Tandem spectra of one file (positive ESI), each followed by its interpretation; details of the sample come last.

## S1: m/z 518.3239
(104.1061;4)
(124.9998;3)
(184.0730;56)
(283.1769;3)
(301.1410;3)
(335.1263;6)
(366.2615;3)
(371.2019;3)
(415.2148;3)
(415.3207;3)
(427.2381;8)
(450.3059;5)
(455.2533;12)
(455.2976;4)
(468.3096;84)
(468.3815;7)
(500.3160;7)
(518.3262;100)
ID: LPC 18:3, C26H48NO7P, [M+H]+; lysophosphatidylcholine by its class-specific fragments. Double-bond position and branching are not determined. Elutes at 1.1 min.
Annotated peaks: m/z 104.1061 C5H14NO+; m/z 184.0730 C5H15NO4P+; m/z 335.1263 C14H24O7P+; m/z 455.2533 C24H40O6P+ loss of C2H9NO; m/z 468.3096 C22H47NO7P+ loss of C4H2; m/z 500.3160 C26H47NO6P+ loss of H2O; m/z 518.3262 precursor

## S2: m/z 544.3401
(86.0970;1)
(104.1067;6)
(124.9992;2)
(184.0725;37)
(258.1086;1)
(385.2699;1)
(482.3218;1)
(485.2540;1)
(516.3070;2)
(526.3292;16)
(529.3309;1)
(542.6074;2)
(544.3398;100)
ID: LPC 20:4, C28H50NO7P, [M+H]+; lysophosphatidylcholine by its class-specific fragments. The chain is known only by its carbons and double bonds. Elutes at 1.2 min.
Annotated peaks: m/z 104.1067 C5H14NO+; m/z 124.9992 C2H6O4P+; m/z 184.0725 C5H15NO4P+; m/z 516.3070 C26H47NO7P+ loss of C2H4; m/z 526.3292 C28H49NO6P+ loss of H2O; m/z 544.3398 precursor

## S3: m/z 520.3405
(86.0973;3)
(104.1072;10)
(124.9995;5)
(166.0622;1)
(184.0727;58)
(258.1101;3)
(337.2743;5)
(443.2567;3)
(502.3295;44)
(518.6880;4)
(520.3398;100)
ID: lysophosphatidylcholine; LPC 18:2; C26H50NO7P; [M+H]+. Elutes at 1.3 min.
Annotated peaks: m/z 86.0973 C5H12N+; m/z 104.1072 C5H14NO+; m/z 124.9995 C2H6O4P+; m/z 184.0727 C5H15NO4P+; m/z 258.1101 C8H21NO6P+; m/z 337.2743 C21H37O3+; m/z 443.2567 C23H40O6P+ loss of C3H11NO; m/z 502.3295 C26H49NO6P+ loss of H2O; m/z 520.3398 precursor

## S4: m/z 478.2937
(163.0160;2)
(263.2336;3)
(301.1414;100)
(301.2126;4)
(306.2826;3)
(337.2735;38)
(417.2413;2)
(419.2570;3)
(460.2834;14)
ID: LPE 18:2, C23H44NO7P, [M+H]+; lysophosphatidylethanolamine by its class-specific fragments. Elutes at 1.5 min.
Annotated peaks: m/z 301.1414 C11H26O7P+; m/z 337.2735 C21H37O3+; m/z 460.2834 C23H43NO6P+ loss of H2O

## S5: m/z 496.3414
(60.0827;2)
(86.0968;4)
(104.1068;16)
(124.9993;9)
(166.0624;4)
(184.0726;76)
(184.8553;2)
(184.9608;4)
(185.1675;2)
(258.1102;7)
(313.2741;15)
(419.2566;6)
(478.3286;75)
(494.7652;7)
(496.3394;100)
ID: LPC 16:0, C24H50NO7P, [M+H]+; lysophosphatidylcholine by its class-specific fragments. The spectrum gives chain length, not branching or attachment site. Elutes at 1.5 min.
Annotated peaks: m/z 86.0968 C5H12N+; m/z 104.1068 C5H14NO+; m/z 124.9993 C2H6O4P+; m/z 166.0624 C5H13NO3P+; m/z 184.0726 C5H15NO4P+; m/z 258.1102 C8H21NO6P+; m/z 313.2741 C19H37O3+; m/z 419.2566 C21H40O6P+ loss of C3H11NO; m/z 478.3286 C24H49NO6P+ loss of H2O; m/z 496.3394 precursor

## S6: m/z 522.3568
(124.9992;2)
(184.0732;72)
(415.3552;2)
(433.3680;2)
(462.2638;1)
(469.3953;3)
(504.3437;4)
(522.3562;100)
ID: Ion formula C26H53NO7P+; adduct and structure open. Likely class: Glycerophospholipids. Elutes at 1.5 min.
Annotated peaks: m/z 184.0732 C5H15NO4P+; m/z 504.3437 C26H51NO6P+ loss of H2O; m/z 522.3562 precursor

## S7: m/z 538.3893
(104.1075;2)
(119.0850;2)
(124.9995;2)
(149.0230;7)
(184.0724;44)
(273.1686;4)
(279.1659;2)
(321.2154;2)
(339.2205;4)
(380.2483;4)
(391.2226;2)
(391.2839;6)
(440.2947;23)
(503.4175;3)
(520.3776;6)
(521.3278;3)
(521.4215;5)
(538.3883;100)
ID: lysophosphatidylcholine; LPC 19:0; C27H56NO7P; [M+H]+. Elutes at 2.6 min.
Annotated peaks: m/z 104.1075 C5H14NO+; m/z 119.0850 C9H11+; m/z 149.0230 C8H5O3+; m/z 184.0724 C5H15NO4P+; m/z 391.2839 C24H39O4+; m/z 440.2947 C24H43NO4P+ loss of C3H14O3; m/z 520.3776 C27H55NO6P+ loss of H2O; m/z 538.3883 precursor

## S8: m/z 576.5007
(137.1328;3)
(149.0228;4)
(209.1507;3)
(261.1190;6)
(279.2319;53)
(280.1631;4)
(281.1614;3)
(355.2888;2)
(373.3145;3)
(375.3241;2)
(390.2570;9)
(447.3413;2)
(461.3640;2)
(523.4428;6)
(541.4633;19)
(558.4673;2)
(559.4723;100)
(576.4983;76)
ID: Ion C36H66NO4+, likely [M+NH4]+ of C36H62O4; structure open. Elutes at 3.9 min.
Annotated peaks: m/z 149.0228 C8H5O3+; m/z 279.2319 C18H31O2+; m/z 541.4633 C36H61O3+ loss of H2O + NH3; m/z 559.4723 C36H63O4+ loss of NH3; m/z 576.4983 precursor

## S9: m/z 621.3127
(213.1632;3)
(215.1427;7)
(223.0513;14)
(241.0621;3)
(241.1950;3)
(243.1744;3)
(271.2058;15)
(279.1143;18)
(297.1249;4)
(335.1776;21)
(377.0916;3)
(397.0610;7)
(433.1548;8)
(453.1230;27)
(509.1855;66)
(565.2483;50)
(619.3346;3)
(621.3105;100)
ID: Ion C33H51O7P2+, likely [M+H]+ of C33H50O7P2; structure open. Likely class: Benzene and substituted derivatives. Elutes at 4.6 min.
Annotated peaks: m/z 213.1632 C16H21+; m/z 215.1427 C15H19O+; m/z 223.0513 C11H12O3P+; m/z 241.0621 C11H14O4P+; m/z 241.1950 C18H25+; m/z 243.1744 C17H23O+; m/z 271.2058 C19H27O+; m/z 279.1143 C15H20O3P+; m/z 297.1249 C15H22O4P+; m/z 397.0610 C17H19O7P2+; m/z 433.1548 C19H31O7P2+; m/z 453.1230 C21H27O7P2+; m/z 509.1855 C25H35O7P2+; m/z 565.2483 C29H43O7P2+ loss of C4H8; m/z 621.3105 precursor
Structure candidates for C33H50O7P2 [M+H]+, most likely first: CC(C)(C)c1ccc(OP2OCC3(CO2)COP(=O)(Oc2ccc(C(C)(C)C)cc2C(C)(C)C)OC3)c(C(C)(C)C)c1 (30%); CC(C)(C)c1ccc(OP2(=O)OCC3(CO2)COP(=O)(c2ccc(C(C)(C)C)cc2C(C)(C)C)OC3)c(C(C)(C)C)c1 (in silico) (4%); none of these (66%)

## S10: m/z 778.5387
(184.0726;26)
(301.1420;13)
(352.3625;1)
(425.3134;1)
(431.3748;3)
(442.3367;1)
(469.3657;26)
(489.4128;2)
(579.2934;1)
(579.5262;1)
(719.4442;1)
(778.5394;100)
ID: Lipid: PC 36:6 (C44H76NO8P, [M+H]+). Only the total of carbons and double bonds is known. Elutes at 5.4 min.
Annotated peaks: m/z 184.0726 C5H15NO4P+; m/z 778.5394 precursor

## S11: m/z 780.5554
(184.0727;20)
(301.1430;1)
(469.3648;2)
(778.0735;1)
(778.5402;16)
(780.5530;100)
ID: Lipid: PC 36:5 (C44H78NO8P, [M+H]+). Elutes at 5.4 min.
Annotated peaks: m/z 184.0727 C5H15NO4P+; m/z 780.5530 precursor

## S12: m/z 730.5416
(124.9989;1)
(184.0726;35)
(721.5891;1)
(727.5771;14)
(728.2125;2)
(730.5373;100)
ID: [M+H]+ of PC 32:2, C40H76NO8P (rule-based lipid annotation). Sum composition; the individual chains are not resolved. Elutes at 5.4 min.
Annotated peaks: m/z 184.0726 C5H15NO4P+; m/z 730.5373 precursor

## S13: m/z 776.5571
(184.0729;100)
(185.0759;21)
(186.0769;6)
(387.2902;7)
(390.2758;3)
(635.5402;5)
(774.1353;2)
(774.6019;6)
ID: Ion formula C45H79NO7P+; adduct and structure open. Likely class: Glycerophospholipids. Elutes at 6.9 min.
Annotated peaks: m/z 184.0729 C5H15NO4P+; m/z 387.2902 C25H39O3+; m/z 635.5402 C43H71O3+

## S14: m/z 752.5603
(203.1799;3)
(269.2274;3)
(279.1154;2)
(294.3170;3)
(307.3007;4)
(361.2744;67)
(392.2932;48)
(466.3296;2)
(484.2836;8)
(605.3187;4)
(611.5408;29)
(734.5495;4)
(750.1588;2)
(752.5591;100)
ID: Ion formula C43H79NO7P+; adduct and structure open. Likely class: Glycerophospholipids. Elutes at 7.2 min.
Annotated peaks: m/z 203.1799 C15H23+; m/z 269.2274 C20H29+; m/z 294.3170 C20H40N+; m/z 307.3007 C21H39O+; m/z 361.2744 C23H37O3+; m/z 484.2836 C25H43NO6P+; m/z 611.5408 C41H71O3+; m/z 734.5495 C43H77NO6P+ loss of H2O; m/z 752.5591 precursor

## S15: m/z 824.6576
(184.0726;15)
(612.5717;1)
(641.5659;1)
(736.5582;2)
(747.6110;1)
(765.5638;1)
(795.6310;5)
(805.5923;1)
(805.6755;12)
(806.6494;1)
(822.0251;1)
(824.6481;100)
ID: ether phosphatidylcholine; PC O-40:4; C48H90NO7P; [M+H]+. Elutes at 7.4 min.
Annotated peaks: m/z 184.0726 C5H15NO4P+; m/z 612.5717 C41H74NO2+; m/z 824.6481 precursor

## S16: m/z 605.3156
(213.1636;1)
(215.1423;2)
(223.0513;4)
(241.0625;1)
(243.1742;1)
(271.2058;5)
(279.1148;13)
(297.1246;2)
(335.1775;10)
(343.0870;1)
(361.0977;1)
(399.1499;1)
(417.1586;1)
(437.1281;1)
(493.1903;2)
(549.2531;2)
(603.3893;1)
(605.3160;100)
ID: C33H50O6P2, seen as [M+H]+. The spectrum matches Bis (2,4-di-tert-butylphenyl) pentaerythritol diphosphite, CC(C)(C)c1ccc(OP2OCC3(CO2)COP(Oc2ccc(C(C)(C)C)cc2C(C)(C)C)OC3)c(C(C)(C)C)c1 (MSI level 2). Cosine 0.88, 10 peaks. Elutes at 7.4 min.
Annotated peaks: m/z 213.1636 C16H21+; m/z 215.1423 C15H19O+; m/z 223.0513 C11H12O3P+; m/z 243.1742 C17H23O+; m/z 271.2058 C19H27O+; m/z 335.1775 C19H28O3P+; m/z 605.3160 precursor

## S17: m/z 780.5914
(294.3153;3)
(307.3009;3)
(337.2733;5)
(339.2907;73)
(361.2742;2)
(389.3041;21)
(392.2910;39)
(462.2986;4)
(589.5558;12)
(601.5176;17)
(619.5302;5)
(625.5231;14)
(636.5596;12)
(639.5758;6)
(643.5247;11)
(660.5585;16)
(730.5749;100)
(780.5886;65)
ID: Ion C45H83NO7P+, likely [M+H]+ of C45H82NO7P; structure open. Likely class: Glycerophospholipids. Elutes at 7.6 min.
Annotated peaks: m/z 337.2733 C21H37O3+; m/z 339.2907 C21H39O3+; m/z 389.3041 C25H41O3+; m/z 392.2910 C20H43NO4P+; m/z 589.5558 C39H73O3+; m/z 601.5176 C39H69O4+; m/z 730.5749 C41H81NO7P+ loss of C4H2; m/z 780.5886 precursor

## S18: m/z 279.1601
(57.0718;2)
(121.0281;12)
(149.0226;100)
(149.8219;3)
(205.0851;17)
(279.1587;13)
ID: Ion C16H23O4+, likely [M+H]+ of C16H22O4; structure open. Likely class: Benzene and substituted derivatives. Elutes at 8.7 min.
Annotated peaks: m/z 121.0281 C7H5O2+; m/z 149.0226 C8H5O3+; m/z 205.0851 C12H13O3+ loss of C4H10O; m/z 279.1587 precursor
Structure candidates for C16H22O4 [M+H]+, most likely first: Octyl hydrogen phthalate, CCCCCCCCOC(=O)c1ccccc1C(=O)O (46%); Dibutyl phthalate, CCCCOC(=O)c1ccccc1C(=O)OCCCC (13%); Diisobutyl phthalate, CC(C)COC(=O)c1ccccc1C(=O)OCC(C)C (3%); none of these (38%)

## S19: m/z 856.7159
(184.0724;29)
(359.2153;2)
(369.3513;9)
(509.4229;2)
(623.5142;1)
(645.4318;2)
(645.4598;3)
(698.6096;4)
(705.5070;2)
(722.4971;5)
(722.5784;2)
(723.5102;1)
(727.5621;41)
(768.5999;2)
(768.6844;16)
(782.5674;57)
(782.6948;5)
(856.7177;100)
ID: ether phosphatidylcholine; PC O-42:2; C50H98NO7P; [M+H]+. Only the total of carbons and double bonds is known. Elutes at 8.7 min.
Annotated peaks: m/z 184.0724 C5H15NO4P+; m/z 369.3513 C27H45+; m/z 727.5621 C42H80O7P+; m/z 768.6844 C50H90NO4+ loss of H9O3P; m/z 856.7177 precursor

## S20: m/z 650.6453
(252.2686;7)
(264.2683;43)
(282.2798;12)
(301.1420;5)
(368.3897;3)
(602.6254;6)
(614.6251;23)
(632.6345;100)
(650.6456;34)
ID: Level 3: Cer 18:1;O2/24:0 | C42H83NO3 | [M+H]+. Elutes at 8.8 min.
Annotated peaks: m/z 252.2686 C17H34N+; m/z 264.2683 C18H34N+; m/z 282.2798 C18H36NO+; m/z 602.6254 C41H80NO+ loss of CH4O2; m/z 614.6251 C42H80NO+ loss of 2 H2O; m/z 632.6345 C42H82NO2+ loss of H2O; m/z 650.6456 precursor

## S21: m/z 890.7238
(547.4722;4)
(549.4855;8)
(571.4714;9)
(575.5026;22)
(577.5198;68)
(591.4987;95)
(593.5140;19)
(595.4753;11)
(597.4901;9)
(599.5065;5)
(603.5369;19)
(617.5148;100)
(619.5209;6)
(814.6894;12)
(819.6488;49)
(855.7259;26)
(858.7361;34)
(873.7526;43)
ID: Tentative composition C57H96NO6+. Elutes at 9.5 min.
Annotated peaks: m/z 547.4722 C35H63O4+; m/z 549.4855 C35H65O4+; m/z 571.4714 C37H63O4+; m/z 575.5026 C37H67O4+; m/z 577.5198 C37H69O4+; m/z 591.4987 C37H67O5+; m/z 593.5140 C37H69O5+; m/z 595.4753 C39H63O4+; m/z 617.5148 C39H69O5+; m/z 814.6894 C51H92NO6+ loss of C6H4; m/z 819.6488 C53H87O6+ loss of C4H9N

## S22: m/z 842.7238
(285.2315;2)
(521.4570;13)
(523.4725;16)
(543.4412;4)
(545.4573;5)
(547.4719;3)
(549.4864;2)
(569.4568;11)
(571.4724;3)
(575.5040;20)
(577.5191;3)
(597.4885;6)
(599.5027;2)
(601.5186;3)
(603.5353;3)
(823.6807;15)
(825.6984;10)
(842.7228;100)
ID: [M+NH4]+ of TG 50:5, C53H92O6 (rule-based lipid annotation). Elutes at 9.8 min.
Annotated peaks: m/z 521.4570 C33H61O4+; m/z 523.4725 C33H63O4+; m/z 543.4412 C35H59O4+; m/z 545.4573 C35H61O4+; m/z 547.4719 C35H63O4+; m/z 549.4864 C35H65O4+; m/z 569.4568 C37H61O4+; m/z 571.4724 C37H63O4+; m/z 575.5040 C37H67O4+; m/z 577.5191 C37H69O4+; m/z 597.4885 C39H65O4+; m/z 599.5027 C39H67O4+; m/z 601.5186 C39H69O4+; m/z 603.5353 C39H71O4+; m/z 825.6984 C53H93O6+ loss of NH3; m/z 842.7228 precursor

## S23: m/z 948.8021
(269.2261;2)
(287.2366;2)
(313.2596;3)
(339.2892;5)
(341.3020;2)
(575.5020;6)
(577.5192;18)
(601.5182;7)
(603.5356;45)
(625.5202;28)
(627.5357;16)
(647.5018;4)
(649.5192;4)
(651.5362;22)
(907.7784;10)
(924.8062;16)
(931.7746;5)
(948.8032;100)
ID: Ion formula C61H106NO6+; adduct and structure open. Likely class: Glycerolipids. Elutes at 10.3 min.
Annotated peaks: m/z 269.2261 C20H29+; m/z 287.2366 C20H31O+; m/z 339.2892 C21H39O3+; m/z 575.5020 C37H67O4+; m/z 577.5192 C37H69O4+; m/z 601.5182 C39H69O4+; m/z 603.5356 C39H71O4+; m/z 625.5202 C41H69O4+; m/z 627.5357 C41H71O4+; m/z 647.5018 C43H67O4+; m/z 649.5192 C43H69O4+; m/z 651.5362 C43H71O4+; m/z 907.7784 C59H103O6+ loss of C2H3N; m/z 931.7746 C61H103O6+ loss of NH3; m/z 948.8032 precursor

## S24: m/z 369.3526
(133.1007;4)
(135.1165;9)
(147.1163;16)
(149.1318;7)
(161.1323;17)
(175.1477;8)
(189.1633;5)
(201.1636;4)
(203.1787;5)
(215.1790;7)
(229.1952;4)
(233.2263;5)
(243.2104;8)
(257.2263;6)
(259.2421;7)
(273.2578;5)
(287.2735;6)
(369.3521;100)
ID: Ion formula C27H45+; adduct and structure open. Likely class: Steroids and steroid derivatives. Elutes at 10.5 min.
Annotated peaks: m/z 133.1007 C10H13+; m/z 135.1165 C10H15+; m/z 147.1163 C11H15+; m/z 149.1318 C11H17+; m/z 161.1323 C12H17+; m/z 175.1477 C13H19+; m/z 189.1633 C14H21+; m/z 201.1636 C15H21+; m/z 203.1787 C15H23+; m/z 215.1790 C16H23+; m/z 229.1952 C17H25+; m/z 233.2263 C17H29+; m/z 243.2104 C18H27+; m/z 257.2263 C19H29+; m/z 259.2421 C19H31+; m/z 273.2578 C20H33+ loss of C7H12; m/z 287.2735 C21H35+ loss of C6H10; m/z 369.3521 precursor

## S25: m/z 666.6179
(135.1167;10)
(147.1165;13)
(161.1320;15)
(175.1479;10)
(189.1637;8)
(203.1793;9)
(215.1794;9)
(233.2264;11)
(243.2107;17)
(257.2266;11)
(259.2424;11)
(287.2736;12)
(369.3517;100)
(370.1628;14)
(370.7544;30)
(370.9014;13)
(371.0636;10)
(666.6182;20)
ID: cholesteryl ester; CE 18:2; C45H76O2; [M+NH4]+. Elutes at 10.6 min.
Annotated peaks: m/z 135.1167 C10H15+; m/z 147.1165 C11H15+; m/z 161.1320 C12H17+; m/z 175.1479 C13H19+; m/z 189.1637 C14H21+; m/z 203.1793 C15H23+; m/z 215.1794 C16H23+; m/z 233.2264 C17H29+; m/z 243.2107 C18H27+; m/z 257.2266 C19H29+; m/z 259.2424 C19H31+; m/z 287.2736 C21H35+; m/z 369.3517 C27H45+; m/z 666.6182 precursor

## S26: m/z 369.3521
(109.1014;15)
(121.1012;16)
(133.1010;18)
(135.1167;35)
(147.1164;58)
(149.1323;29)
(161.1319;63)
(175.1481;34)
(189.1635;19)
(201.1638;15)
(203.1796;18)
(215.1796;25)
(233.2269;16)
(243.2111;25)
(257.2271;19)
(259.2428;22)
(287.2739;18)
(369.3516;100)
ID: Ion formula C27H45+; adduct and structure open. Likely class: Steroids and steroid derivatives. Elutes at 10.7 min.
Annotated peaks: m/z 109.1014 C8H13+; m/z 121.1012 C9H13+; m/z 133.1010 C10H13+; m/z 135.1167 C10H15+; m/z 147.1164 C11H15+; m/z 149.1323 C11H17+; m/z 161.1319 C12H17+; m/z 175.1481 C13H19+; m/z 189.1635 C14H21+; m/z 201.1638 C15H21+; m/z 203.1796 C15H23+; m/z 215.1796 C16H23+; m/z 233.2269 C17H29+; m/z 243.2111 C18H27+; m/z 257.2271 C19H29+; m/z 259.2428 C19H31+; m/z 287.2739 C21H35+ loss of C6H10; m/z 369.3516 precursor

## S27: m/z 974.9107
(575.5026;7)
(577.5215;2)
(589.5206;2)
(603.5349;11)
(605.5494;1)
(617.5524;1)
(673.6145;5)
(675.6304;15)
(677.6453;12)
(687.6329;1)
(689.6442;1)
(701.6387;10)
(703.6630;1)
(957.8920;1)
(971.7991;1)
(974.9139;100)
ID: Lipid: TG 59:2 (C62H116O6, [M+NH4]+). Sum composition; the individual chains are not resolved. Elutes at 11.4 min.
Annotated peaks: m/z 575.5026 C37H67O4+; m/z 577.5215 C37H69O4+; m/z 589.5206 C38H69O4+; m/z 603.5349 C39H71O4+; m/z 605.5494 C39H73O4+; m/z 673.6145 C44H81O4+; m/z 675.6304 C44H83O4+; m/z 677.6453 C44H85O4+; m/z 689.6442 C45H85O4+; m/z 703.6630 C46H87O4+; m/z 974.9139 precursor

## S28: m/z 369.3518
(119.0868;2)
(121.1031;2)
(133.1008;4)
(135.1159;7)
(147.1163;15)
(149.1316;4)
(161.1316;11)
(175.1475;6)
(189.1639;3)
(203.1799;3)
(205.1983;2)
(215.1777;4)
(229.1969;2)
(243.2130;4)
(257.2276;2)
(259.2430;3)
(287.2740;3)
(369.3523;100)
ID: Ion formula C27H45+; adduct and structure open. Likely class: Steroids and steroid derivatives. Elutes at 18.4 min.
Annotated peaks: m/z 133.1008 C10H13+; m/z 135.1159 C10H15+; m/z 147.1163 C11H15+; m/z 149.1316 C11H17+; m/z 161.1316 C12H17+; m/z 175.1475 C13H19+; m/z 189.1639 C14H21+; m/z 203.1799 C15H23+; m/z 257.2276 C19H29+; m/z 259.2430 C19H31+; m/z 287.2740 C21H35+ loss of C6H10; m/z 369.3523 precursor

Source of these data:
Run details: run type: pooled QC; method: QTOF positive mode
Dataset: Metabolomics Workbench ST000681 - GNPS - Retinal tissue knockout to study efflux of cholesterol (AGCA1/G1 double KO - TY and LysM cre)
